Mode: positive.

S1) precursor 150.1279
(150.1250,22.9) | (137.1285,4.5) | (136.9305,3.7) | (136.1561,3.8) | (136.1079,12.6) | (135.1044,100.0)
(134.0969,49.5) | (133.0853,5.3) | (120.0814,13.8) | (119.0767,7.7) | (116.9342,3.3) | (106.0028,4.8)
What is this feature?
Ion formula C10H16N+; adduct and structure open. Likely class: Pyridines and derivatives. Elutes at 2.9 min.
Peak formulas, by exact mass: 120.0814 = C8H10N+ (C2H6 lost); 134.0969 = C9H12N+ (CH4 lost)

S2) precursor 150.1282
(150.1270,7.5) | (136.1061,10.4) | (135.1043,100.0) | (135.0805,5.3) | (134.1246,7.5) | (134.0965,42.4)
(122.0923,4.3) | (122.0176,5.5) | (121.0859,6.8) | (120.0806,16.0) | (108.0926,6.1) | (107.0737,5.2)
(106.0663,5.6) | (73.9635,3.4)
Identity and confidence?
Ion formula C10H16N+; adduct and structure open. Likely class: Pyridines and derivatives. Elutes at 4.0 min.
Peak formulas, by exact mass: 106.0663 = C7H8N+ (C3H8 lost); 120.0806 = C8H10N+ (C2H6 lost); 134.0965 = C9H12N+ (CH4 lost); 150.1270 = C10H16N+ precursor

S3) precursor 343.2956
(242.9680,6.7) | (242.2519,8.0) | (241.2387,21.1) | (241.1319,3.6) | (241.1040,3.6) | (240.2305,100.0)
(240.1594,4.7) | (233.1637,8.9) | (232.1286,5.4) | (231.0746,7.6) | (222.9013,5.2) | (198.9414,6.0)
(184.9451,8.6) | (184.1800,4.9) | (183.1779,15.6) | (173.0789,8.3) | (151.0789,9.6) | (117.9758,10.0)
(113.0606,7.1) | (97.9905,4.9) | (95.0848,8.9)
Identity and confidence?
Ion formula C19H39N2O3+; adduct and structure open. Likely class: Carboxylic acids and derivatives. Elutes at 5.0 min.
Peak formulas, by exact mass: 95.0848 = C7H11+; 113.0606 = C6H9O2+; 240.2305 = C15H30NO+

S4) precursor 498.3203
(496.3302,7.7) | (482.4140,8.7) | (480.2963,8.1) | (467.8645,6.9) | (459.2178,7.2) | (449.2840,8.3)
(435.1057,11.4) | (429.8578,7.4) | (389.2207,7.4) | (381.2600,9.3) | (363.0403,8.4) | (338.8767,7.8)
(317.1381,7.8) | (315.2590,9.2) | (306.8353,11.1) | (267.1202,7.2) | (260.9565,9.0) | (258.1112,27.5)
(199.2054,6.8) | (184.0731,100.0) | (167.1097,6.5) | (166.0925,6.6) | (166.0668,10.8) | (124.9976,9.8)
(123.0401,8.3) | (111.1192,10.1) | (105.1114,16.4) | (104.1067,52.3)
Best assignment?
Ion formula C23H49NO8P+; adduct and structure open. Likely class: Glycerophospholipids. Elutes at 5.5 min.
Peak formulas, by exact mass: 104.1067 = C5H14NO+; 124.9976 = C2H6O4P+; 199.2054 = C13H27O+; 267.1202 = C14H19O5+; 317.1381 = C11H26O8P+; 381.2600 = C22H37O5+

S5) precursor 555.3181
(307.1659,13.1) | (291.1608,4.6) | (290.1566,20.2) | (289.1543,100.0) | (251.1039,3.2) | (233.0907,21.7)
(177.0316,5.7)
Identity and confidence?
Ion formula C24H54NaO8P2+; adduct and structure open. Likely class: Organic phosphoric acids and derivatives. Elutes at 6.2 min.

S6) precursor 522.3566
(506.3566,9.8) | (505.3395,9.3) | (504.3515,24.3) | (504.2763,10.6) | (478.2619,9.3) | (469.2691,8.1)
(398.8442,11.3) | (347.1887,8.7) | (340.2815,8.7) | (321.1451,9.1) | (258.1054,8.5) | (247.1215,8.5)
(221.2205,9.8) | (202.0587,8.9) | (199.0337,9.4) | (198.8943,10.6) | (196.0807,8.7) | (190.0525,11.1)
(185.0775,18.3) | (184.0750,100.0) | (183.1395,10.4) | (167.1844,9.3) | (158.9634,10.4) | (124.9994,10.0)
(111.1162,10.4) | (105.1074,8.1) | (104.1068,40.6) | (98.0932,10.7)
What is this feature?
Ion formula C26H53NO7P+; adduct and structure open. Likely class: Glycerophospholipids. Elutes at 6.3 min.
Peak formulas, by exact mass: 104.1068 = C5H14NO+; 111.1162 = C8H15+; 124.9994 = C2H6O4P+; 183.1395 = C11H19O2+; 184.0750 = C12H10NO+; 199.0337 = C5H12O6P+; 321.1451 = C14H26O6P+; 340.2815 = C20H38NO3+

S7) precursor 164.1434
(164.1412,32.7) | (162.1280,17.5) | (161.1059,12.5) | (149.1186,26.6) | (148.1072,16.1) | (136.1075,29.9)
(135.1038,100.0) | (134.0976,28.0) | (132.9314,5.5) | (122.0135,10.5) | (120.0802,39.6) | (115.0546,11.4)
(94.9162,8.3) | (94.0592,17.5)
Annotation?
Ion C11H18N+, likely [M+H]+ of C11H17N; structure open. Elutes at 8.9 min.
Peak formulas, by exact mass: 120.0802 = C8H10N+ (C3H8 lost); 134.0976 = C9H12N+ (C2H6 lost); 164.1412 = C11H18N+ precursor

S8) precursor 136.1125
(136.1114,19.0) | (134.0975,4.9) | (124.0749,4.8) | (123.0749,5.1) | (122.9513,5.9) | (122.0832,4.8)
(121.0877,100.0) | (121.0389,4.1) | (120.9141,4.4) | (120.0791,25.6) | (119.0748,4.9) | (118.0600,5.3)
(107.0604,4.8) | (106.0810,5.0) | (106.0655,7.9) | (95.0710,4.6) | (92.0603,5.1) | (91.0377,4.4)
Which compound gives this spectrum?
Ion formula C9H14N+; adduct and structure open. Elutes at 9.1 min.
Peak formulas, by exact mass: 106.0655 = C7H8N+ (C2H6 lost); 120.0791 = C8H10N+ (CH4 lost); 136.1114 = C9H14N+ precursor

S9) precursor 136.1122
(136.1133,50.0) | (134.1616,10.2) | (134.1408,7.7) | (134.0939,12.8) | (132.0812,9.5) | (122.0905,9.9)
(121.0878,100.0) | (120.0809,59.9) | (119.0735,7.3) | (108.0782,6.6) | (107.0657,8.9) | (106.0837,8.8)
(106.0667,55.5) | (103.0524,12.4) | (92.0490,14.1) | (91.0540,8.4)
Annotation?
Ion formula C9H14N+; adduct and structure open. Elutes at 9.7 min.
Peak formulas, by exact mass: 91.0540 = C7H7+ (C2H7N lost); 92.0490 = C6H6N+ (C3H8 lost); 106.0667 = C7H8N+ (C2H6 lost); 120.0809 = C8H10N+ (CH4 lost); 136.1133 = C9H14N+ precursor

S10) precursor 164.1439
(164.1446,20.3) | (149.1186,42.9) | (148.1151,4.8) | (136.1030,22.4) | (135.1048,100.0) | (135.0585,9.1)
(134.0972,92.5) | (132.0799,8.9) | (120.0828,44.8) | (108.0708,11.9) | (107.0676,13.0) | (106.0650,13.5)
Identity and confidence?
Ion C11H18N+, likely [M+H]+ of C11H17N; structure open. Elutes at 10.4 min.
Peak formulas, by exact mass: 106.0650 = C7H8N+ (C4H10 lost); 134.0972 = C9H12N+ (C2H6 lost); 164.1446 = C11H18N+ precursor

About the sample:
Source given for the study: Scleractinia
Mass spectrometer: maXis
Preparation in this study: Scrapings from ARMS units extracted and analysed by LC-MS/MS on a Bruker maXis qTOF.
Sample metadata: setting: coral reef with pH gradient, Papua New Guinea; material: ARMS unit scrapings; method: maXis qTOF LC-MS
Title: Papua New Guinea pH gradient ARMS
